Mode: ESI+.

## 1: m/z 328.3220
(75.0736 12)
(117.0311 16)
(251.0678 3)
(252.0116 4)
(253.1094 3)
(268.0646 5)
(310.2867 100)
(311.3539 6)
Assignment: Composition C20H42NO2+; not identified further. Retention 12.3 min.

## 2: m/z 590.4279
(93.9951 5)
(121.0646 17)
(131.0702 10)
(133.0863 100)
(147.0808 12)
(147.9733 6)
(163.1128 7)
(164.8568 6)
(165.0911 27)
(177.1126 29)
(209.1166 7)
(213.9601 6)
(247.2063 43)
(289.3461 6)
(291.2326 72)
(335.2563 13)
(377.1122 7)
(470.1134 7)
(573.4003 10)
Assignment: Composition C31H60NO9+; not identified further. Retention 11.5 min.
Assigned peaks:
- m/z 121.0646 C8H9O+
- m/z 131.0702 C6H11O3+
- m/z 147.0808 C10H11O+
- m/z 163.1128 C11H15O+
- m/z 165.0911 C10H13O2+
- m/z 247.2063 C17H27O+
- m/z 291.2326 C19H31O2+
- m/z 573.4003 C31H57O9+ loss of NH3

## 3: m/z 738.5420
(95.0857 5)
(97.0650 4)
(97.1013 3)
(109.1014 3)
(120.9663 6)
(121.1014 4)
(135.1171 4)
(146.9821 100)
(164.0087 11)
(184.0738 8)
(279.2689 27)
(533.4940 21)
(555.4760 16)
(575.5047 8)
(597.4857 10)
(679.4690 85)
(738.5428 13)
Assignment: Likely formula C40H78NO7P ([M+Na]+, ion C40H78NNaO7P+). Retention 19.8 min.
Assigned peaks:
- m/z 95.0857 C7H11+
- m/z 121.1014 C9H13+
- m/z 135.1171 C10H15+
- m/z 146.9821 C2H5NaO4P+
- m/z 164.0087 C2H8NNaO4P+
- m/z 279.2689 C19H35O+
- m/z 533.4940 C35H65O3+
- m/z 555.4760 C35H64NaO3+
- m/z 575.5047 C37H67O4+
- m/z 679.4690 C37H69NaO7P+ loss of C3H9N
- m/z 738.5428 C40H78NNaO7P+ (precursor)

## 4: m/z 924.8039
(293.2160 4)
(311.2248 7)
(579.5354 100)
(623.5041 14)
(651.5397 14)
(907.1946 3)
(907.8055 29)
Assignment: Lipid: TG 56:6 (C59H102O6, [M+NH4]+). Retention 28.0 min.
Assigned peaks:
- m/z 579.5354 C37H71O4+
- m/z 623.5041 C41H67O4+

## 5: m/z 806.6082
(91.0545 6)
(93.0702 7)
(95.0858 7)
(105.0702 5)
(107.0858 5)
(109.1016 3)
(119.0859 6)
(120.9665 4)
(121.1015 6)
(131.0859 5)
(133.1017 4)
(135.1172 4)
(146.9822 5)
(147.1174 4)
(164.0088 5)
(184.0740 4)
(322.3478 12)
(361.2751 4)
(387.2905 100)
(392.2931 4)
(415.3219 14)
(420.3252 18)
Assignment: Composition C47H85NO7P+; not identified further. Retention 23.3 min.
Assigned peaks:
- m/z 91.0545 C7H7+
- m/z 93.0702 C7H9+
- m/z 95.0858 C7H11+
- m/z 105.0702 C8H9+
- m/z 107.0858 C8H11+
- m/z 119.0859 C9H11+
- m/z 121.1015 C9H13+
- m/z 131.0859 C10H11+
- m/z 133.1017 C10H13+
- m/z 322.3478 C22H44N+
- m/z 387.2905 C25H39O3+
- m/z 415.3219 C27H43O3+
- m/z 420.3252 C22H47NO4P+

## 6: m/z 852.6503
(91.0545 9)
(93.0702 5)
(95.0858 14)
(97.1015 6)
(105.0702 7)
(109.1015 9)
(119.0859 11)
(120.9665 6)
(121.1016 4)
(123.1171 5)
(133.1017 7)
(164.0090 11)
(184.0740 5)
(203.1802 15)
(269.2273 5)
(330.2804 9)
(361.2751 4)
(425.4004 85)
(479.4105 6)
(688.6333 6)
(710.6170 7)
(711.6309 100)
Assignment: Composition C49H91NO8P+; not identified further. Retention 24.5 min.
Assigned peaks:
- m/z 91.0545 C7H7+
- m/z 93.0702 C7H9+
- m/z 95.0858 C7H11+
- m/z 97.1015 C7H13+
- m/z 105.0702 C8H9+
- m/z 109.1015 C8H13+
- m/z 119.0859 C9H11+
- m/z 121.1016 C9H13+
- m/z 123.1171 C9H15+
- m/z 133.1017 C10H13+
- m/z 184.0740 C5H15NO4P+
- m/z 203.1802 C15H23+
- m/z 269.2273 C20H29+
- m/z 330.2804 C22H36NO+
- m/z 361.2751 C23H37O3+
- m/z 425.4004 C27H53O3+
- m/z 479.4105 C30H55O4+
- m/z 711.6309 C47H83O4+

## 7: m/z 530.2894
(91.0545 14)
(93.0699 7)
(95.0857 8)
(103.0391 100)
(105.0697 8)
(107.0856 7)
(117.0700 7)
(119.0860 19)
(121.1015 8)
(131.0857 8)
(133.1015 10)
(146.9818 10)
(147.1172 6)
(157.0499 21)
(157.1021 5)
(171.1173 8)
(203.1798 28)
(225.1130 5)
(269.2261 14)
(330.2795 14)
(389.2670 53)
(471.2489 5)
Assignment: Likely formula C26H44NO8P ([M+H]+, ion C26H45NO8P+). Retention 7.0 min.
Possible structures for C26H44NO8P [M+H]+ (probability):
- CCCCCC=CCC=CCC=CCC=CCCCC(=O)OCC(COP(=O)(O)OCCN)OC=O (in silico): 0.07
- CCCCCC=CCC=CCC=CCC=CCCCC(=O)OC(COC=O)COP(=O)(O)OCCN (in silico): 0.06
- none of these: 0.87
Assigned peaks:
- m/z 91.0545 C7H7+
- m/z 93.0699 C7H9+
- m/z 95.0857 C7H11+
- m/z 103.0391 C4H7O3+
- m/z 105.0697 C8H9+
- m/z 107.0856 C8H11+
- m/z 117.0700 C9H9+
- m/z 119.0860 C9H11+
- m/z 121.1015 C9H13+
- m/z 131.0857 C10H11+
- m/z 133.1015 C10H13+
- m/z 147.1172 C11H15+
- m/z 157.0499 C7H9O4+
- m/z 157.1021 C12H13+
- m/z 171.1173 C13H15+
- m/z 203.1798 C15H23+
- m/z 225.1130 C12H17O4+
- m/z 330.2795 C22H36NO+

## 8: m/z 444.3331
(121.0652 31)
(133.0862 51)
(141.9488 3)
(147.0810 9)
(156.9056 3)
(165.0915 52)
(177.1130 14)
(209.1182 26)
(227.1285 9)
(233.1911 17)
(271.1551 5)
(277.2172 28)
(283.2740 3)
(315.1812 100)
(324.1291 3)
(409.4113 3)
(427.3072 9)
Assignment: Composition C24H46NO6+; not identified further. Class: Benzene and substituted derivatives. Retention 6.3 min.
Assigned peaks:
- m/z 121.0652 C8H9O+
- m/z 147.0810 C10H11O+
- m/z 165.0915 C10H13O2+
- m/z 209.1182 C12H17O3+
- m/z 227.1285 C12H19O4+
- m/z 233.1911 C16H25O+
- m/z 271.1551 C14H23O5+
- m/z 315.1812 C16H27O6+
- m/z 427.3072 C24H43O6+ loss of NH3

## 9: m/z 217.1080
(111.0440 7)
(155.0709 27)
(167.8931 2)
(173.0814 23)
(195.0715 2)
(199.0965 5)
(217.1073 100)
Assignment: C10H17O5+ fits the precursor and fragments; [M+H]+ of C10H16O5. Structure not assigned. Retention 3.6 min.
Assigned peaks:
- m/z 111.0440 C6H7O2+
- m/z 155.0709 C8H11O3+ loss of C2H6O2
- m/z 173.0814 C8H13O4+ loss of C2H4O
- m/z 199.0965 C10H15O4+ loss of H2O
- m/z 217.1073 C10H17O5+ (precursor)

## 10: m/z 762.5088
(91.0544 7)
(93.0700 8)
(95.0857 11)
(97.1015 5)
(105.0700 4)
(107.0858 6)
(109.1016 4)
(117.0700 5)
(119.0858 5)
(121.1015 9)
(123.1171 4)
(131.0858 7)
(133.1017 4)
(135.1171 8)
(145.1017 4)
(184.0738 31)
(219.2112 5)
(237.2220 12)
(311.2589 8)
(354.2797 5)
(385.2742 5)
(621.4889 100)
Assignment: Composition C43H73NO8P+; not identified further. Retention 16.9 min.
Assigned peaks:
- m/z 91.0544 C7H7+
- m/z 93.0700 C7H9+
- m/z 95.0857 C7H11+
- m/z 97.1015 C7H13+
- m/z 105.0700 C8H9+
- m/z 107.0858 C8H11+
- m/z 109.1016 C8H13+
- m/z 117.0700 C9H9+
- m/z 119.0858 C9H11+
- m/z 121.1015 C9H13+
- m/z 131.0858 C10H11+
- m/z 133.1017 C10H13+
- m/z 135.1171 C10H15+
- m/z 145.1017 C11H13+
- m/z 184.0738 C5H15NO4P+
- m/z 219.2112 C16H27+
- m/z 237.2220 C16H29O+
- m/z 311.2589 C19H35O3+
- m/z 354.2797 C24H36NO+
- m/z 385.2742 C25H37O3+
- m/z 621.4889 C41H65O4+

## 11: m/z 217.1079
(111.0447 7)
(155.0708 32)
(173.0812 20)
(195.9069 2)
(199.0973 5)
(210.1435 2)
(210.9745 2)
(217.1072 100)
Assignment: Formula C10H16O5 ([M+H]+), rings plus double bonds: 3. No structure assigned. Retention 4.0 min.
Assigned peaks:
- m/z 111.0447 C6H7O2+
- m/z 155.0708 C8H11O3+ loss of C2H6O2
- m/z 173.0812 C8H13O4+ loss of C2H4O
- m/z 199.0973 C10H15O4+ loss of H2O
- m/z 217.1072 C10H17O5+ (precursor)

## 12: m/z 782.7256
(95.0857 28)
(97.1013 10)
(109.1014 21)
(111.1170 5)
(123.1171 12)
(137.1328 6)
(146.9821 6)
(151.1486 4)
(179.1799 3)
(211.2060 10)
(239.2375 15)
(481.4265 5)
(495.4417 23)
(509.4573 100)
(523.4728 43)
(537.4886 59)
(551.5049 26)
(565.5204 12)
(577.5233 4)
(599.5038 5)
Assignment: Lipid: TG 45:0 (C48H92O6, [M+NH4]+). Retention 27.5 min.
Assigned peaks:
- m/z 95.0857 C7H11+
- m/z 97.1013 C7H13+
- m/z 109.1014 C8H13+
- m/z 111.1170 C8H15+
- m/z 123.1171 C9H15+
- m/z 137.1328 C10H17+
- m/z 151.1486 C11H19+
- m/z 211.2060 C14H27O+
- m/z 239.2375 C16H31O+
- m/z 481.4265 C30H57O4+
- m/z 495.4417 C31H59O4+
- m/z 509.4573 C32H61O4+
- m/z 523.4728 C33H63O4+
- m/z 537.4886 C34H65O4+
- m/z 551.5049 C35H67O4+
- m/z 565.5204 C36H69O4+

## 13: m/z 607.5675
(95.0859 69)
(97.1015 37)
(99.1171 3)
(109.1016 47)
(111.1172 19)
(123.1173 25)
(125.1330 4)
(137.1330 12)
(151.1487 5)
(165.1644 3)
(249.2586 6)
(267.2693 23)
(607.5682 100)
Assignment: Composition C39H75O4+; not identified further. Retention 25.2 min.
Assigned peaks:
- m/z 95.0859 C7H11+
- m/z 97.1015 C7H13+
- m/z 109.1016 C8H13+
- m/z 111.1172 C8H15+
- m/z 123.1173 C9H15+
- m/z 125.1330 C9H17+
- m/z 137.1330 C10H17+
- m/z 151.1487 C11H19+
- m/z 249.2586 C18H33+
- m/z 267.2693 C18H35O+
- m/z 607.5682 C39H75O4+ (precursor)

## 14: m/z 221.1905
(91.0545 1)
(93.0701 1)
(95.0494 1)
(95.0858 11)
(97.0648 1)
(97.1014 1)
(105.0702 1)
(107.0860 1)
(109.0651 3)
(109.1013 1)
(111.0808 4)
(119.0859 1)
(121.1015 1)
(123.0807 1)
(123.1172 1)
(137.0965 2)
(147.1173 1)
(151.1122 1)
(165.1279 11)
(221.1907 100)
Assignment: Likely formula C15H24O ([M+H]+, ion C15H25O+). Retention 8.0 min.
Assigned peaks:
- m/z 91.0545 C7H7+
- m/z 93.0701 C7H9+
- m/z 95.0494 C6H7O+
- m/z 95.0858 C7H11+
- m/z 97.0648 C6H9O+
- m/z 97.1014 C7H13+
- m/z 105.0702 C8H9+
- m/z 107.0860 C8H11+
- m/z 109.0651 C7H9O+
- m/z 109.1013 C8H13+
- m/z 111.0808 C7H11O+
- m/z 119.0859 C9H11+
- m/z 121.1015 C9H13+
- m/z 123.0807 C8H11O+ loss of C7H14
- m/z 123.1172 C9H15+ loss of C6H10O
- m/z 137.0965 C9H13O+ loss of C6H12
- m/z 147.1173 C11H15+ loss of C4H10O
- m/z 151.1122 C10H15O+ loss of C5H10
- m/z 165.1279 C11H17O+ loss of C4H8
- m/z 221.1907 C15H25O+ (precursor)

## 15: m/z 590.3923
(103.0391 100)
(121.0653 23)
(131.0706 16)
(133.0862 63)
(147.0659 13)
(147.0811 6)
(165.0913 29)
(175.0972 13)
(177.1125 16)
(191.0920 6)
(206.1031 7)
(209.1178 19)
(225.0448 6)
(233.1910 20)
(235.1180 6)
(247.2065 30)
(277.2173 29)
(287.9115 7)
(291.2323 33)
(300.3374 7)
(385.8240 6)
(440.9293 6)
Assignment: Likely formula C30H52O10 ([M+NH4]+, ion C30H56NO10+). Retention 4.1 min.
Possible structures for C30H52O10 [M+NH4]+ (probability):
- CC(C)(C)CC(C)(C)c1ccc(OCCOCCOCCOCCOCCOCCOCCOCC(=O)O)cc1 (in silico): 0.20
- CCCCCCCCc1ccc(OCCOCCOCCOCCOCCOCCOCCOCC(=O)O)cc1: 0.08
- none of these: 0.72
Assigned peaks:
- m/z 103.0391 C4H7O3+
- m/z 121.0653 C8H9O+
- m/z 131.0706 C6H11O3+
- m/z 133.0862 C6H13O3+
- m/z 147.0659 C6H11O4+
- m/z 147.0811 C10H11O+
- m/z 165.0913 C10H13O2+
- m/z 175.0972 C8H15O4+
- m/z 177.1125 C8H17O4+
- m/z 191.0920 C8H15O5+
- m/z 206.1031 C8H16NO5+
- m/z 209.1178 C12H17O3+
- m/z 233.1910 C16H25O+
- m/z 235.1180 C10H19O6+
- m/z 247.2065 C17H27O+
- m/z 277.2173 C18H29O2+
- m/z 291.2323 C19H31O2+

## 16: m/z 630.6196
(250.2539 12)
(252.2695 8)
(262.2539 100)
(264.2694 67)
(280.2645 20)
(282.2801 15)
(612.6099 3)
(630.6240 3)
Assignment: Cer 42:2;O2, C42H81NO3, [M+H-H2O]+; ceramide by its class-specific fragments. Retention 24.7 min.
Assigned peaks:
- m/z 250.2539 C17H32N+
- m/z 252.2695 C17H34N+
- m/z 262.2539 C18H32N+
- m/z 264.2694 C18H34N+
- m/z 280.2645 C18H34NO+
- m/z 282.2801 C18H36NO+
- m/z 630.6240 C42H80NO2+ (precursor)

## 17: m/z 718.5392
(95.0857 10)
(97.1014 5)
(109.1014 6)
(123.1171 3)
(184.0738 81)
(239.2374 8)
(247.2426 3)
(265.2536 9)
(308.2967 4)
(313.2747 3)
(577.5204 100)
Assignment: Composition C39H77NO8P+; not identified further. Retention 20.9 min.
Assigned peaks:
- m/z 95.0857 C7H11+
- m/z 97.1014 C7H13+
- m/z 109.1014 C8H13+
- m/z 184.0738 C5H15NO4P+
- m/z 239.2374 C16H31O+
- m/z 265.2536 C18H33O+
- m/z 577.5204 C37H69O4+

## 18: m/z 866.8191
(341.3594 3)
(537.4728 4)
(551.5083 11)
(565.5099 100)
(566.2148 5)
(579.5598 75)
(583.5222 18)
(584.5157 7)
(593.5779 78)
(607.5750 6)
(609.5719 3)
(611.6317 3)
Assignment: Composition C54H108NO6+; not identified further. Class: Glycerolipids. Retention 28.9 min.

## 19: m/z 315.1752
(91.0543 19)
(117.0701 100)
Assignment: Precursor ion composition C23H23O+; no structure assigned. Retention 7.2 min.
Assigned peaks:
- m/z 91.0543 C7H7+
- m/z 117.0701 C9H9+

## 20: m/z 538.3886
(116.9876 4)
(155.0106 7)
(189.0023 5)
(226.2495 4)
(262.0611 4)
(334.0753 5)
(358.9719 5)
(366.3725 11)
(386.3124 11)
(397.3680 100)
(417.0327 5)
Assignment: Lipid: LPE 22:0 (C27H56NO7P, [M+H]+). The spectrum gives chain length, not branching or attachment site. Retention 13.9 min.
Assigned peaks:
- m/z 155.0106 C3H8O5P+
- m/z 397.3680 C25H49O3+

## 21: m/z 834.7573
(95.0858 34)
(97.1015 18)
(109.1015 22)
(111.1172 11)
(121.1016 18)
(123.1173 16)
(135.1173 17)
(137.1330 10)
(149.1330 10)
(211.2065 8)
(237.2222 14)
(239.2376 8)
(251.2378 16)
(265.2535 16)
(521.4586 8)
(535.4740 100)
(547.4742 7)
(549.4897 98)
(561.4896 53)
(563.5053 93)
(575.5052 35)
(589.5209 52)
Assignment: [M+NH4]+ of TG 49:2, C52H96O6 (rule-based lipid annotation). Only the total of carbons and double bonds is known. Retention 27.5 min.
Assigned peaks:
- m/z 95.0858 C7H11+
- m/z 97.1015 C7H13+
- m/z 109.1015 C8H13+
- m/z 111.1172 C8H15+
- m/z 121.1016 C9H13+
- m/z 123.1173 C9H15+
- m/z 135.1173 C10H15+
- m/z 137.1330 C10H17+
- m/z 149.1330 C11H17+
- m/z 211.2065 C14H27O+
- m/z 237.2222 C16H29O+
- m/z 239.2376 C16H31O+
- m/z 251.2378 C17H31O+
- m/z 265.2535 C18H33O+
- m/z 521.4586 C33H61O4+
- m/z 535.4740 C34H63O4+
- m/z 547.4742 C35H63O4+
- m/z 549.4897 C35H65O4+
- m/z 561.4896 C36H65O4+
- m/z 563.5053 C36H67O4+
- m/z 575.5052 C37H67O4+
- m/z 589.5209 C38H69O4+

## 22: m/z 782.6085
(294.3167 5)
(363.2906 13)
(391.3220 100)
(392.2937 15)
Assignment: Composition C45H85NO7P+; not identified further. Retention 23.7 min.
Assigned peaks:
- m/z 294.3167 C20H40N+
- m/z 363.2906 C23H39O3+
- m/z 391.3220 C25H43O3+
- m/z 392.2937 C20H43NO4P+

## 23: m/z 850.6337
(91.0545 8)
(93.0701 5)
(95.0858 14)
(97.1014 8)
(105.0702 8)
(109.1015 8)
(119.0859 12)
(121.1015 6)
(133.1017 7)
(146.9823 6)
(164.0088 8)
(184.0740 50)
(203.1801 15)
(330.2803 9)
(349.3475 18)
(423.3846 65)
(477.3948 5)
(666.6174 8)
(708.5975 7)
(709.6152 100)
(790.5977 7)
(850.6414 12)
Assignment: Composition C49H89NO8P+; not identified further. Class: Glycerophospholipids. Retention 23.7 min.
Assigned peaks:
- m/z 91.0545 C7H7+
- m/z 93.0701 C7H9+
- m/z 95.0858 C7H11+
- m/z 97.1014 C7H13+
- m/z 105.0702 C8H9+
- m/z 109.1015 C8H13+
- m/z 119.0859 C9H11+
- m/z 121.1015 C9H13+
- m/z 133.1017 C10H13+
- m/z 184.0740 C5H15NO4P+
- m/z 203.1801 C15H23+
- m/z 330.2803 C22H36NO+
- m/z 349.3475 C24H45O+
- m/z 423.3846 C27H51O3+
- m/z 477.3948 C30H53O4+
- m/z 709.6152 C47H81O4+
- m/z 850.6414 C49H89NO8P+ (precursor)

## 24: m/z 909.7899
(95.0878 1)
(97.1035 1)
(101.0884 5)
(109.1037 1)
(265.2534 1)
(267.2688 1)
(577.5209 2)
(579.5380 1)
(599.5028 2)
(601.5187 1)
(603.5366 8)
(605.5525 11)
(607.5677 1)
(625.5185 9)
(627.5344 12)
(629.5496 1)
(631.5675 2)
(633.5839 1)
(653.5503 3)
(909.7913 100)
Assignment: Likely formula C57H106O6 ([M+Na]+, ion C57H106NaO6+). Retention 28.8 min.
Assigned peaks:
- m/z 265.2534 C18H33O+
- m/z 267.2688 C18H35O+
- m/z 577.5209 C37H69O4+
- m/z 579.5380 C37H71O4+
- m/z 599.5028 C37H68NaO4+
- m/z 603.5366 C39H71O4+
- m/z 605.5525 C39H73O4+
- m/z 607.5677 C39H75O4+
- m/z 625.5185 C39H70NaO4+
- m/z 629.5496 C39H74NaO4+
- m/z 633.5839 C41H77O4+
- m/z 653.5503 C41H74NaO4+
- m/z 909.7913 C57H106NaO6+ (precursor)

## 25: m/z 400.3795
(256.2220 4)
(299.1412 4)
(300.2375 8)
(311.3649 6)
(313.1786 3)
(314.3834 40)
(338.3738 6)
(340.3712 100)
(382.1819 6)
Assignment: Composition C24H50NO3+; not identified further. Retention 14.7 min.

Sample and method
Organism: Homo sapiens
Mass spectrometer: LTQ Orbitrap Velos
Preparation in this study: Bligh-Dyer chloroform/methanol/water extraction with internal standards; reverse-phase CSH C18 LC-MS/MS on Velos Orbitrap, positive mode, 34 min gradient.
Treatment: viral protein orf9c plasmid
Time: 48 h
Strain: HEK293T
Material: cells
Dataset: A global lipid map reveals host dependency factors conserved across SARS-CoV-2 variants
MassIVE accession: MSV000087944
